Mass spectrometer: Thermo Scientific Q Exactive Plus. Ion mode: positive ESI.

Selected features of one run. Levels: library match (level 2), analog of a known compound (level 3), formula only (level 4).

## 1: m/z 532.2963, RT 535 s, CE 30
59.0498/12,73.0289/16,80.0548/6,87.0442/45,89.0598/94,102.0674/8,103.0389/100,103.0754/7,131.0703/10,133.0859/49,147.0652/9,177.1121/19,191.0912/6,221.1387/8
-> Likely formula C22H42O13 ([M+NH4]+, ion C22H46NO13+).
Chance of each structure for C22H42O13 [M+NH4]+: COC(=O)CCOCCOCCOCCOCCOCCOCCOCCOCCOCC(=O)O 26%; O=CCOCCOCCOCCOCCOCCOCCOCCOCCOCCOCC(=O)O 14%; CC(=O)OCCOCCOCCOCCOCCOCCOCCOCCOCCOCC(=O)O 9%; none of these 51%
Peak formulas, by exact mass: 59.0498 = C3H7O+; 73.0289 = C3H5O2+; 87.0442 = C4H7O2+; 89.0598 = C4H9O2+; 103.0389 = C4H7O3+; 103.0754 = C5H11O2+; 131.0703 = C6H11O3+; 147.0652 = C6H11O4+; 177.1121 = C8H17O4+; 191.0912 = C8H15O5+; 221.1387 = C10H21O5+

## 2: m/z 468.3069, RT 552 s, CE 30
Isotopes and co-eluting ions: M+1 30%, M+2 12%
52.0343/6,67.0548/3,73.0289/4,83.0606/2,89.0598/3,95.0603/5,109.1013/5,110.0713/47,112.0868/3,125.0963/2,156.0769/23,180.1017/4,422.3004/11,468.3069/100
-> Likely formula C24H41N3O6 ([M+H]+, ion C24H42N3O6+).
Peak formulas, by exact mass: 67.0548 = C5H7+; 73.0289 = C3H5O2+; 83.0606 = C4H7N2+; 95.0603 = C5H7N2+; 109.1013 = C8H13+; 110.0713 = C5H8N3+; 112.0868 = C5H10N3+; 125.0963 = C8H13O+; 156.0769 = C6H10N3O2+; 180.1017 = C10H14NO2+; 422.3004 = C23H40N3O4+ (loss of CH2O2); 468.3069 = precursor

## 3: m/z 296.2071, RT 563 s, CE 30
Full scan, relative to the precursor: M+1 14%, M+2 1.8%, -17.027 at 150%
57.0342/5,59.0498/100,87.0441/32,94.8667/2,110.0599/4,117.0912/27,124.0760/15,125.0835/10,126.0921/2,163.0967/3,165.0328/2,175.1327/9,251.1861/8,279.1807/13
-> Likely formula C13H26O6 ([M+NH4]+, ion C13H30NO6+).
Chance of each structure for C13H26O6 [M+NH4]+: CC(O)COC(C)COC(C)COC(C)COC=O (in silico) 9%; O=COCCCOCCCOCCCOCCCO (in silico) 3%; CC(COC(C)COC(C)COC(C)CO)OC=O (in silico) 3%; none of these 85%
Peak formulas, by exact mass: 57.0342 = C3H5O+; 59.0498 = C3H7O+; 87.0441 = C4H7O2+; 117.0912 = C6H13O2+; 175.1327 = C9H19O3+; 251.1861 = C12H27O5+ (loss of CH3NO); 279.1807 = C13H27O6+ (loss of NH3)

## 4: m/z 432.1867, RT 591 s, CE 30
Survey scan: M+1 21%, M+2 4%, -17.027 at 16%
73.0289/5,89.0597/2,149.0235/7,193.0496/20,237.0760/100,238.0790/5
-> Likely formula C19H26O10 ([M+NH4]+, ion C19H30NO10+).
Peak formulas, by exact mass: 73.0289 = C3H5O2+; 149.0235 = C8H5O3+; 193.0496 = C10H9O4+; 237.0760 = C12H13O5+

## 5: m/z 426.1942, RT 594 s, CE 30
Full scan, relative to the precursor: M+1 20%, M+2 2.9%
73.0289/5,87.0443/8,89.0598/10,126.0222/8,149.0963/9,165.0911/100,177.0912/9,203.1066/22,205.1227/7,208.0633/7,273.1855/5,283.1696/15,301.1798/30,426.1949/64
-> Composition C21H32NO6S+; not identified further.
Peak formulas, by exact mass: 73.0289 = C3H5O2+; 87.0443 = C4H7O2+; 126.0222 = C2H8NO3S+; 149.0963 = C10H13O+; 165.0911 = C10H13O2+; 177.0912 = C11H13O2+; 203.1066 = C13H15O2+; 205.1227 = C13H17O2+; 208.0633 = C7H14NO4S+; 273.1855 = C18H25O2+; 283.1696 = C19H23O2+; 301.1798 = C19H25O3+; 426.1949 = precursor

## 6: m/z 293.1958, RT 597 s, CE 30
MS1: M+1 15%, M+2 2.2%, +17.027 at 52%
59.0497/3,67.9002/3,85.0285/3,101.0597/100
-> Likely formula C14H28O6 ([M+H]+, ion C14H29O6+).
Peak formulas, by exact mass: 101.0597 = C5H9O2+

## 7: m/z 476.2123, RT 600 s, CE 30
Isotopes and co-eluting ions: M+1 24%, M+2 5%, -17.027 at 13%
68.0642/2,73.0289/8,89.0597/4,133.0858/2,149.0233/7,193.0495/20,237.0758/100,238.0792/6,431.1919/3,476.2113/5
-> Likely formula C21H30O11 ([M+NH4]+, ion C21H34NO11+).
Peak formulas, by exact mass: 73.0289 = C3H5O2+; 149.0233 = C8H5O3+; 193.0495 = C10H9O4+; 237.0758 = C12H13O5+; 476.2113 = precursor

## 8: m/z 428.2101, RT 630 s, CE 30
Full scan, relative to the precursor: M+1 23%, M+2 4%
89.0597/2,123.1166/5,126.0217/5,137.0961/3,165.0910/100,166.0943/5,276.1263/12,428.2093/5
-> Likely formula C21H33NO6S ([M+H]+, ion C21H34NO6S+).
Chance of each structure for C21H33NO6S [M+H]+: Cc1c(C)c2c(c(C)c1O)CCC(C)(CCCC(C)C(=O)NCCS(=O)(=O)O)O2 (in silico) 23%; none of these 77%
Peak formulas, by exact mass: 123.1166 = C9H15+; 126.0217 = C2H8NO3S+; 165.0910 = C10H13O2+; 276.1263 = C12H22NO4S+; 428.2093 = precursor

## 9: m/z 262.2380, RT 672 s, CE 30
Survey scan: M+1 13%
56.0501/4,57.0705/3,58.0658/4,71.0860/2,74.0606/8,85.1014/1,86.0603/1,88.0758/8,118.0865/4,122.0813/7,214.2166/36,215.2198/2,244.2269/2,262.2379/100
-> Composition C14H32NO3+; not identified further.
Peak formulas, by exact mass: 56.0501 = C3H6N+; 57.0705 = C4H9+; 58.0658 = C3H8N+; 71.0860 = C5H11+; 74.0606 = C3H8NO+; 88.0758 = C4H10NO+; 118.0865 = C5H12NO2+; 122.0813 = C4H12NO3+; 214.2166 = C13H28NO+ (loss of CH4O2); 244.2269 = C14H30NO2+ (loss of H2O); 262.2379 = precursor

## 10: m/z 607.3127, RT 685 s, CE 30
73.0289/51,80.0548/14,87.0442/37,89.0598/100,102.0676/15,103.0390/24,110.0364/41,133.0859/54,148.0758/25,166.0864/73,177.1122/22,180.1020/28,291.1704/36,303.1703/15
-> Composition C33H43N4O7+; not identified further.
Peak formulas, by exact mass: 73.0289 = C3H5O2+; 87.0442 = C4H7O2+; 103.0390 = C4H7O3+; 110.0364 = C6H6O2+•; 148.0758 = C9H10NO+; 166.0864 = C9H12NO2+; 180.1020 = C10H14NO2+; 291.1704 = C16H23N2O3+; 303.1703 = C17H23N2O3+

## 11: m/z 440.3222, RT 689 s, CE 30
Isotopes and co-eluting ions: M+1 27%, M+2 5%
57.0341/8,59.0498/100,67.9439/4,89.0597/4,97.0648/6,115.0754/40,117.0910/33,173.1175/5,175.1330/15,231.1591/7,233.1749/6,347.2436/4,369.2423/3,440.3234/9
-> Likely formula C21H42O8 ([M+NH4]+, ion C21H46NO8+). Class: Organooxygen compounds.
Chance of each structure for C21H42O8 [M+NH4]+: CC(O)COC(C)COC(C)COC(C)COC(C)COC(C)COCC1CO1 (in silico) 10%; CC(=O)COC(C)COC(C)COC(C)COC(C)COC(C)COC(C)CO (in silico) 3%; none of these 87%
Peak formulas, by exact mass: 57.0341 = C3H5O+; 59.0498 = C3H7O+; 89.0597 = C4H9O2+; 97.0648 = C6H9O+; 115.0754 = C6H11O2+; 117.0910 = C6H13O2+; 173.1175 = C9H17O3+; 175.1330 = C9H19O3+; 231.1591 = C12H23O4+; 233.1749 = C12H25O4+; 440.3234 = precursor

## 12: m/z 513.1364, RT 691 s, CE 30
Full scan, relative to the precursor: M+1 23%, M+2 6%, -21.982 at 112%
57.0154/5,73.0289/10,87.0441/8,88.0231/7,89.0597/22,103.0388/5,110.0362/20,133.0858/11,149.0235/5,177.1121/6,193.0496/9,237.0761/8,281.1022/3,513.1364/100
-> Likely formula C24H26O11 ([M+Na]+, ion C24H26NaO11+). Another ion of the same compound would help confirm this.
Peak formulas, by exact mass: 73.0289 = C3H5O2+; 87.0441 = C4H7O2+; 89.0597 = C4H9O2+; 103.0388 = C4H7O3+; 110.0362 = C6H6O2+•; 149.0235 = C8H5O3+; 177.1121 = C8H17O4+; 193.0496 = C10H9O4+; 237.0761 = C12H13O5+; 281.1022 = C14H17O6+; 513.1364 = precursor

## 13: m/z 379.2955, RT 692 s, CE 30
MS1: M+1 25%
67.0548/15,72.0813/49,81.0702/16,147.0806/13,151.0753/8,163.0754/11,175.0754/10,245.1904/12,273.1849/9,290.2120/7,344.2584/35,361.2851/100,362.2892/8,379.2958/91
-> Likely formula C22H38N2O3 ([M+H]+, ion C22H39N2O3+).
Peak formulas, by exact mass: 67.0548 = C5H7+; 72.0813 = C4H10N+; 81.0702 = C6H9+; 147.0806 = C10H11O+; 151.0753 = C9H11O2+; 163.0754 = C10H11O2+; 175.0754 = C11H11O2+; 245.1904 = C17H25O+; 290.2120 = C18H28NO2+ (loss of C4H11NO); 344.2584 = C22H34NO2+ (loss of H2O + NH3); 361.2851 = C22H37N2O2+ (loss of H2O); 379.2958 = precursor

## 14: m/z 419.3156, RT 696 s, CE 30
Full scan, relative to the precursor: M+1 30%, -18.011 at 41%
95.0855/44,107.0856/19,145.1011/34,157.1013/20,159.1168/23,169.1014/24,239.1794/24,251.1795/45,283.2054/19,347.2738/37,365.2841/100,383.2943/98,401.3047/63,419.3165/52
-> Composition C26H43O4+; not identified further.
Peak formulas, by exact mass: 95.0855 = C7H11+; 107.0856 = C8H11+; 145.1011 = C11H13+; 157.1013 = C12H13+; 159.1168 = C12H15+; 169.1014 = C13H13+; 347.2738 = C26H35+ (loss of H8O4); 365.2841 = C26H37O+ (loss of 3 H2O); 383.2943 = C26H39O2+ (loss of 2 H2O); 401.3047 = C26H41O3+ (loss of H2O); 419.3165 = precursor

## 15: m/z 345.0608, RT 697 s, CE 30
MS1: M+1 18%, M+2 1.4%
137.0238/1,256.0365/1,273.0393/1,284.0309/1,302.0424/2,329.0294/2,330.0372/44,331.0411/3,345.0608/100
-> Composition C17H13O8+; not identified further.
Peak formulas, by exact mass: 329.0294 = C16H9O8+ (loss of CH4); 330.0372 = C16H10O8+•; 345.0608 = precursor

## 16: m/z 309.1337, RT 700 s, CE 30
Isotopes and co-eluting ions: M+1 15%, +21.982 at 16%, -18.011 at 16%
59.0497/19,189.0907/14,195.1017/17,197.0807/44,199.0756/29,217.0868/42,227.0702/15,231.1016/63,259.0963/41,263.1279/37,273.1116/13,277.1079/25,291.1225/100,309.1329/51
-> Likely formula C16H20O6 ([M+H]+, ion C16H21O6+).
Chance of each structure for C16H20O6 [M+H]+: COC1=C(OC)C(=O)C(CCC2(C)CCC(=O)O2)=C(C)C1=O 30%; COC1=C(OC)C(=O)C(CC=C(C)CCC(=O)O)=C(C)C1=O 17%; COCC12C(=O)C(OC)=CC(=O)C1CC=C(C)C2CC(=O)O 9%; C=CCC1=C(C(C)(C)CC(=O)O)C(=O)C(OC)=C(OC)C1=O 4%; none of these 40%
Peak formulas, by exact mass: 59.0497 = C3H7O+; 189.0907 = C12H13O2+; 195.1017 = C11H15O3+; 197.0807 = C10H13O4+; 199.0756 = C13H11O2+; 217.0868 = C13H13O3+ (loss of C3H8O3); 227.0702 = C14H11O3+ (loss of C2H10O3); 231.1016 = C14H15O3+ (loss of C2H6O3); 259.0963 = C15H15O4+ (loss of CH6O2); 263.1279 = C15H19O4+ (loss of CH2O2); 273.1116 = C16H17O4+ (loss of 2 H2O); 277.1079 = C15H17O5+ (loss of CH4O); 291.1225 = C16H19O5+ (loss of H2O); 309.1329 = precursor

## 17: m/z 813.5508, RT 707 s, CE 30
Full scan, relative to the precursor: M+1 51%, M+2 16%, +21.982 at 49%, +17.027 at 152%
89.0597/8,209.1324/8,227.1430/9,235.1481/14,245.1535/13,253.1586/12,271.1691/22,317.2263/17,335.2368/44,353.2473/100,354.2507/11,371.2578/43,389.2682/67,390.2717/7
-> Composition C48H77O10+; not identified further.
Peak formulas, by exact mass: 209.1324 = C16H17+; 227.1430 = C16H19O+; 235.1481 = C18H19+; 245.1535 = C16H21O2+; 253.1586 = C18H21O+; 271.1691 = C18H23O2+; 317.2263 = C24H29+; 335.2368 = C24H31O+; 353.2473 = C24H33O2+; 371.2578 = C24H35O3+; 389.2682 = C24H37O4+

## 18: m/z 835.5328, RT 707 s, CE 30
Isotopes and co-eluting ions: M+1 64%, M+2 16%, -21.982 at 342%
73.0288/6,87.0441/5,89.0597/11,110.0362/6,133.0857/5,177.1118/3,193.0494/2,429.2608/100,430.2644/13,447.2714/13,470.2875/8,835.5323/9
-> Composition C48H76NaO10+; not identified further.
Peak formulas, by exact mass: 73.0288 = C3H5O2+; 87.0441 = C4H7O2+; 429.2608 = C24H38NaO5+; 447.2714 = C24H40NaO6+; 835.5323 = precursor

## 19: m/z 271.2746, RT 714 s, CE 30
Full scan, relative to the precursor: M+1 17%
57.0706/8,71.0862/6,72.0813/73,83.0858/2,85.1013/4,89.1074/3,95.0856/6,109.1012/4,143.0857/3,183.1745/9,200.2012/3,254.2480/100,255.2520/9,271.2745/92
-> Likely formula C16H34N2O ([M+H]+, ion C16H35N2O+).
Chance of each structure for C16H34N2O [M+H]+: putrescine-C12:0, CCCCCCCCCCCC(=O)NCCCCN 30%; none of these 70%
Peak formulas, by exact mass: 57.0706 = C4H9+; 71.0862 = C5H11+; 72.0813 = C4H10N+; 95.0856 = C7H11+; 183.1745 = C12H23O+ (loss of C4H12N2); 254.2480 = C16H32NO+ (loss of NH3); 271.2745 = precursor

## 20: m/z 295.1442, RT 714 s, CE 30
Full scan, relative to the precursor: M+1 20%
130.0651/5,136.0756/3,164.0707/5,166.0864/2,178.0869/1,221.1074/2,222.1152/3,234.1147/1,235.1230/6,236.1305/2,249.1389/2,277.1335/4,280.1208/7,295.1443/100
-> Composition C18H19N2O2+; not identified further.
Peak formulas, by exact mass: 130.0651 = C9H8N+; 136.0756 = C8H10NO+; 164.0707 = C9H10NO2+; 166.0864 = C9H12NO2+; 178.0869 = C10H12NO2+; 221.1074 = C15H13N2+ (loss of C3H6O2); 222.1152 = C15H14N2+•; 234.1147 = C16H14N2+•; 235.1230 = C16H15N2+ (loss of C2H4O2); 236.1305 = C16H16N2+•; 249.1389 = C17H17N2+ (loss of CH2O2); 277.1335 = C18H17N2O+ (loss of H2O); 280.1208 = C17H16N2O2+•; 295.1443 = precursor

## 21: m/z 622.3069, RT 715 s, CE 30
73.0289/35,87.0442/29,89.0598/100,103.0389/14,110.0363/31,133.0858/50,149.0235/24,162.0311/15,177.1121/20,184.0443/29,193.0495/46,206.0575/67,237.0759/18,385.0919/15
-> Composition C28H48NO14+; not identified further.
Peak formulas, by exact mass: 73.0289 = C3H5O2+; 87.0442 = C4H7O2+; 89.0598 = C4H9O2+; 103.0389 = C4H7O3+; 110.0363 = C6H6O2+•; 149.0235 = C8H5O3+; 162.0311 = C9H6O3+•; 177.1121 = C8H17O4+; 184.0443 = C4H10NO7+; 193.0495 = C10H9O4+; 206.0575 = C11H10O4+•; 237.0759 = C12H13O5+

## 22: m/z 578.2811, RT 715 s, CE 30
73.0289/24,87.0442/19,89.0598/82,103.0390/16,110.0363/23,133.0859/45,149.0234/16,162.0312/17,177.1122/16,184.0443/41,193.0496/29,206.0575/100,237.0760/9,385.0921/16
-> Composition C26H44NO13+; not identified further.
Peak formulas, by exact mass: 73.0289 = C3H5O2+; 87.0442 = C4H7O2+; 89.0598 = C4H9O2+; 103.0390 = C4H7O3+; 110.0363 = C6H6O2+•; 149.0234 = C8H5O3+; 162.0312 = C9H6O3+•; 177.1122 = C8H17O4+; 184.0443 = C4H10NO7+; 193.0496 = C10H9O4+; 206.0575 = C11H10O4+•; 237.0760 = C12H13O5+

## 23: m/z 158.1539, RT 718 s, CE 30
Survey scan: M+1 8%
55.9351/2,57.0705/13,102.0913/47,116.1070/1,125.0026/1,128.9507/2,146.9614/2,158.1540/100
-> Likely formula C9H19NO ([M+H]+, ion C9H20NO+).
Peak formulas, by exact mass: 57.0705 = C4H9+; 102.0913 = C5H12NO+ (loss of C4H8); 158.1540 = precursor

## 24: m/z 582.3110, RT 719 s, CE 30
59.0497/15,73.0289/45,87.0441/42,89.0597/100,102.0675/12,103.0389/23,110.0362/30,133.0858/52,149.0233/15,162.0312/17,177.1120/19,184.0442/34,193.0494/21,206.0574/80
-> Composition C26H48NO13+; not identified further.
Peak formulas, by exact mass: 59.0497 = C3H7O+; 73.0289 = C3H5O2+; 87.0441 = C4H7O2+; 89.0597 = C4H9O2+; 103.0389 = C4H7O3+; 110.0362 = C6H6O2+•; 149.0233 = C8H5O3+; 162.0312 = C9H6O3+•; 177.1120 = C8H17O4+; 184.0442 = C4H10NO7+; 193.0494 = C10H9O4+; 206.0574 = C11H10O4+•

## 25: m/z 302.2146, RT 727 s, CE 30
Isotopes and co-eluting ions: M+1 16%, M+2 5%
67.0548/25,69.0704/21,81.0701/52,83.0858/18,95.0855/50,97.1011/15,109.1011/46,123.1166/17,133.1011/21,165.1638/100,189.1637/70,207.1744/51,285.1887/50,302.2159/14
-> Ion formula probably C16H32NO2S+.
Peak formulas, by exact mass: 67.0548 = C5H7+; 69.0704 = C5H9+; 81.0701 = C6H9+; 83.0858 = C6H11+; 95.0855 = C7H11+; 97.1011 = C7H13+; 109.1011 = C8H13+; 123.1166 = C9H15+; 165.1638 = C12H21+; 189.1637 = C14H21+; 207.1744 = C14H23O+ (loss of C2H9NOS); 285.1887 = C16H29O2S+ (loss of NH3); 302.2159 = precursor

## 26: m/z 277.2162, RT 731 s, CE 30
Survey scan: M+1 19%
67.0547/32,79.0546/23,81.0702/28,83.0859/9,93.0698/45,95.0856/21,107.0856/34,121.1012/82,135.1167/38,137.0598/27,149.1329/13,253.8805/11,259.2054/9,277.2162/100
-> Composition C18H29O2+; not identified further. Class: Fatty Acyls.
Peak formulas, by exact mass: 67.0547 = C5H7+; 79.0546 = C6H7+; 81.0702 = C6H9+; 83.0859 = C6H11+; 93.0698 = C7H9+; 95.0856 = C7H11+; 107.0856 = C8H11+; 121.1012 = C9H13+; 135.1167 = C10H15+; 137.0598 = C8H9O2+; 149.1329 = C11H17+; 259.2054 = C18H27O+ (loss of H2O); 277.2162 = precursor

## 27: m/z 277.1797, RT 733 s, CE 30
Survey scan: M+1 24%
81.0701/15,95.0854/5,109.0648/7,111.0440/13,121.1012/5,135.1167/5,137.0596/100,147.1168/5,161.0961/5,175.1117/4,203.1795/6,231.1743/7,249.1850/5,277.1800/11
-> Composition C17H25O3+; not identified further.
Peak formulas, by exact mass: 81.0701 = C6H9+; 95.0854 = C7H11+; 109.0648 = C7H9O+; 111.0440 = C6H7O2+; 121.1012 = C9H13+; 135.1167 = C10H15+; 137.0596 = C8H9O2+; 147.1168 = C11H15+; 161.0961 = C11H13O+; 203.1795 = C15H23+ (loss of C2H2O3); 231.1743 = C16H23O+ (loss of CH2O2); 249.1850 = C16H25O2+ (loss of CO); 277.1800 = precursor

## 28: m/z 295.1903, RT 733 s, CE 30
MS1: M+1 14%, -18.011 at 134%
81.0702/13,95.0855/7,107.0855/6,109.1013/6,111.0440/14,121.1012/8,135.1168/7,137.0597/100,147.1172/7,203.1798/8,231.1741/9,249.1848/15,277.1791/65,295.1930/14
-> Composition C17H27O4+; not identified further.
Peak formulas, by exact mass: 81.0702 = C6H9+; 95.0855 = C7H11+; 107.0855 = C8H11+; 109.1013 = C8H13+; 111.0440 = C6H7O2+; 121.1012 = C9H13+; 135.1168 = C10H15+; 137.0597 = C8H9O2+; 147.1172 = C11H15+; 203.1798 = C15H23+ (loss of C2H4O4); 231.1741 = C16H23O+ (loss of CH2O2 + H2O); 249.1848 = C16H25O2+ (loss of CH2O2); 277.1791 = C17H25O3+ (loss of H2O); 295.1930 = precursor

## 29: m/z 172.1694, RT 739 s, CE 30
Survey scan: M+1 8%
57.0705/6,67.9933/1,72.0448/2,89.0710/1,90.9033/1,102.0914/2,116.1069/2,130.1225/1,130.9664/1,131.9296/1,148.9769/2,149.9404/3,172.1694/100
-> Likely formula C10H21NO ([M+H]+, ion C10H22NO+).
Chance of each structure for C10H21NO [M+H]+: N,N-Dimethyloctanamide, CCCCCCCC(=O)N(C)C 18%; none of these 82%
Peak formulas, by exact mass: 57.0705 = C4H9+; 72.0448 = C3H6NO+; 102.0914 = C5H12NO+ (loss of C5H10); 116.1069 = C6H14NO+ (loss of C4H8); 130.1225 = C7H16NO+ (loss of C3H6); 172.1694 = precursor

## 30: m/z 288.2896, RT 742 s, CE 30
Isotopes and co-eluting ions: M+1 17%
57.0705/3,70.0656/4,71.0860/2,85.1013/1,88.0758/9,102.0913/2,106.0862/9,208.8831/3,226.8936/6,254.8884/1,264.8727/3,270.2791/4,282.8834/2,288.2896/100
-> Composition C17H38NO2+; not identified further.
Peak formulas, by exact mass: 57.0705 = C4H9+; 71.0860 = C5H11+; 85.1013 = C6H13+; 270.2791 = C17H36NO+ (loss of H2O); 288.2896 = precursor

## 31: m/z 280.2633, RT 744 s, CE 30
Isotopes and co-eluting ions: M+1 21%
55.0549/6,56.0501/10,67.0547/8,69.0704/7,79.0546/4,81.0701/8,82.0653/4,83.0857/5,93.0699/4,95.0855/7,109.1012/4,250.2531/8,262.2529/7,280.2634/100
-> Composition C18H34NO+; not identified further.
Peak formulas, by exact mass: 55.0549 = C4H7+; 56.0501 = C3H6N+; 67.0547 = C5H7+; 69.0704 = C5H9+; 79.0546 = C6H7+; 81.0701 = C6H9+; 82.0653 = C5H8N+; 83.0857 = C6H11+; 93.0699 = C7H9+; 95.0855 = C7H11+; 109.1012 = C8H13+; 250.2531 = C17H32N+ (loss of CH2O); 262.2529 = C18H32N+ (loss of H2O); 280.2634 = precursor

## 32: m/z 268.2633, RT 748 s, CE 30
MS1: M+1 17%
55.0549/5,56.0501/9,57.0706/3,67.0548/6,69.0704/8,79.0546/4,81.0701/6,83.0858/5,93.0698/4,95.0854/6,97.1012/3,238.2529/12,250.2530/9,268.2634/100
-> Composition C17H34NO+; not identified further.
Peak formulas, by exact mass: 55.0549 = C4H7+; 56.0501 = C3H6N+; 57.0706 = C4H9+; 67.0548 = C5H7+; 69.0704 = C5H9+; 79.0546 = C6H7+; 81.0701 = C6H9+; 83.0858 = C6H11+; 93.0698 = C7H9+; 95.0854 = C7H11+; 97.1012 = C7H13+; 238.2529 = C16H32N+ (loss of CH2O); 250.2530 = C17H32N+ (loss of H2O); 268.2634 = precursor

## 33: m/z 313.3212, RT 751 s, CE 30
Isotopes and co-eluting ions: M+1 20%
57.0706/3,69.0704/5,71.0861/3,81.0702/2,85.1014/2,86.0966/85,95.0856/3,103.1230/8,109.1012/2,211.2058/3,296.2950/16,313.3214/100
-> Level 2: C19H40N2O | [M+H]+ | CCCCCCCCCCCCCC(=O)NCCCCCN Chain isomers are possible.
Peak formulas, by exact mass: 57.0706 = C4H9+; 69.0704 = C5H9+; 71.0861 = C5H11+; 81.0702 = C6H9+; 85.1014 = C6H13+; 86.0966 = C5H12N+; 95.0856 = C7H11+; 103.1230 = C5H15N2+; 109.1012 = C8H13+; 211.2058 = C14H27O+; 296.2950 = C19H38NO+ (loss of NH3); 313.3214 = precursor
